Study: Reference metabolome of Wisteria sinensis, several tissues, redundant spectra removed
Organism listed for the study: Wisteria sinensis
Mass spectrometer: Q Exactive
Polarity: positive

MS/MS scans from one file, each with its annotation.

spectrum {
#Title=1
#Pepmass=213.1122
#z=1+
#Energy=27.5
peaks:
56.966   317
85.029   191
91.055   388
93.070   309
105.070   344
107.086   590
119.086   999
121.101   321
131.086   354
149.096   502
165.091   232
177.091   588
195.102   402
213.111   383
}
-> Fragment formulas: 195.102 C11H15O3+, 177.091 C11H13O2+, 149.096 C10H13O+, 119.086 C9H11+, 107.086 C8H11+, 91.055 C7H7+. Likely formula C11H16O4 ([M+H]+, ion C11H17O4+).

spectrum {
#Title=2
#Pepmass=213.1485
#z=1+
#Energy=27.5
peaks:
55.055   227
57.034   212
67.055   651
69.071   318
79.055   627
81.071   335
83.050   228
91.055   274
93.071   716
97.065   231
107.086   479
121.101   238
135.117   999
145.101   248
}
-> Main product ions: 135.117 C10H15+, 93.071 C7H9+. The ion is C12H21O3+.
Candidates for C12H22O4 [M+H-H2O]+, with the chance of each: Dodecanedioic acid, O=C(O)CCCCCCCCCCC(=O)O, p=13%; other, p=87%

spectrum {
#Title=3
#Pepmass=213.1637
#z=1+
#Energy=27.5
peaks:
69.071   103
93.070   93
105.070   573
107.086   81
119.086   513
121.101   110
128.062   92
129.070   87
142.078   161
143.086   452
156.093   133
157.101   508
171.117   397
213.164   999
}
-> Fragment formulas: 119.086 C9H11+, 105.070 C8H9+. The ion is C16H21+.

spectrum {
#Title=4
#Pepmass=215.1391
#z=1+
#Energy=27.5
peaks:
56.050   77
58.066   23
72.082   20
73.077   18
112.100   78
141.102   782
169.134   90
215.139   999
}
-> Assigned ions: 169.134 C9H17N2O+, 141.102 C7H13N2O+. Likely formula C10H18N2O3 ([M+H]+, ion C10H19N2O3+).

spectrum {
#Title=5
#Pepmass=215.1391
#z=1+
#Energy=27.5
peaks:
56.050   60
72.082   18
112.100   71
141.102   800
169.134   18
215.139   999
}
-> Likely formula C10H18N2O3 ([M+H]+, ion C10H19N2O3+).

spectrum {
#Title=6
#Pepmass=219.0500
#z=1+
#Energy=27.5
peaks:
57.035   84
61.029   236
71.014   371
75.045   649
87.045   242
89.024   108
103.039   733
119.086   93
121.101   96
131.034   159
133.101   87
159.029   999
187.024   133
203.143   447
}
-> Likely formula C8H10O7 ([M+H]+, ion C8H11O7+).

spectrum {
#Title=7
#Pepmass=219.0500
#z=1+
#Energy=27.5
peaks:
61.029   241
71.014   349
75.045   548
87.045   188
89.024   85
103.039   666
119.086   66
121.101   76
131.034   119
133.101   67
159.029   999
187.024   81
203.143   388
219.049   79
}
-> Fragments: 159.029 C6H7O5+, 103.039 C4H7O3+, 75.045 C3H7O2+, 71.014 C3H3O2+. Likely formula C8H10O7 ([M+H]+, ion C8H11O7+).

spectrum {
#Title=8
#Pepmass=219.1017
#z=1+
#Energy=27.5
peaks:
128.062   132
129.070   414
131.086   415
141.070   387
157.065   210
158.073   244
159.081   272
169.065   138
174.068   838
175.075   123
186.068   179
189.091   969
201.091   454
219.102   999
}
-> The ion is C13H15O3+.

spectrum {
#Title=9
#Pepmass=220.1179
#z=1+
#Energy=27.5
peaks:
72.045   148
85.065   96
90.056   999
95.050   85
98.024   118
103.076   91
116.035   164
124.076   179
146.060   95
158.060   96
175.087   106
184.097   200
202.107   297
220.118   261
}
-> The precursor loses H2O (water) to 202.107. Putatively pantothenic acid (C9H17NO5, [M+H]+): CC(C)(CO)C(O)C(=O)NCCC(=O)O. Compound class: Organooxygen compounds.

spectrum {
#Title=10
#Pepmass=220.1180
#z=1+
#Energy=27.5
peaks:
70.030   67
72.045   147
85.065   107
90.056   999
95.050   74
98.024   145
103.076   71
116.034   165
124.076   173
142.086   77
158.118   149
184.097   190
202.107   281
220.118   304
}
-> Putatively pantothenic acid (C9H17NO5, [M+H]+): CC(C)(CO)C(O)C(=O)NCCC(=O)O

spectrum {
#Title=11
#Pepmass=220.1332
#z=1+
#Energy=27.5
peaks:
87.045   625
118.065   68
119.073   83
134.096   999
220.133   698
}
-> The ion is C13H18NO2+.

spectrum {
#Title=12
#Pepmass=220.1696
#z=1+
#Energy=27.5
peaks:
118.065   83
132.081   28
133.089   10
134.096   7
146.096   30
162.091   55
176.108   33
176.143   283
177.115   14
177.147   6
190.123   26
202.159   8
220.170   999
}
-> Main product ions: 176.143 C12H18N+, 118.065 C8H8N+. Likely formula C14H21NO ([M+H]+, ion C14H22NO+).
Candidates for C14H21NO [M+H]+, with the chance of each: 4-(4-butylphenyl)morpholine, CCCCc1ccc(N2CCOCC2)cc1, p=14%; 4-[4-(2-methylpropyl)phenyl]morpholine, CC(C)Cc1ccc(N2CCOCC2)cc1, p=5%; 4-[3-(2-methylpropyl)phenyl]morpholine, CC(C)Cc1cccc(N2CCOCC2)c1, p=4%; other, p=77%
